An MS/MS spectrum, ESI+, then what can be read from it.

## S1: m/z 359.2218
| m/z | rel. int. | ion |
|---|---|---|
| 164.921 | 17 |  |
| 222.879 | 10 |  |
| 257.154 | 4 | C17H21O2+ (C5H10O2 lost) |
| 341.212 | 100 | C22H29O3+ (H2O lost) |
-> C22H31O4+; most likely C22H30O4 as [M+H]+. No structure assigned. Class: Benzopyrans. Elutes at 220 s. CE 27.5.
Structure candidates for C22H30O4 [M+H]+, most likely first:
0.30 delta(9)-Tetrahydrocannabinolic acid, CCCCCc1cc2c(c(O)c1C(=O)O)C1C=C(C)CCC1C(C)(C)O2
0.15 CCCCCc1cc2c(c(O)c1C(=O)O)C1C3C(CCC3(C)O2)C1(C)C
0.10 Cannabichromenic acid, CCCCCc1cc2c(c(O)c1C(=O)O)C=CC(C)(CCC=C(C)C)O2
0.09 Thca-b, CCCCCc1cc(O)c2c(c1C(=O)O)OC(C)(C)C1CCC(C)=CC21
0.09 CCCCCc1cc2c3c(c1C(=O)O)OC1(C)CCC(C3C1)C(C)(C)O2
0.27 something else

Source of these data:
Source: Homo sapiens
Mass spectrometer: Thermo Q Exactive Orbitrap
Time: day 0
Method: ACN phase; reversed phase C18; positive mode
Extract: ACN phase
Material: Adipocyte spheroids
Treatment: adipogenic differentiation cocktail
Strain: TERT-hWA
Dataset: Time-resolved lipidomics analysis of TERT-hWA adipocytes upon differentiation
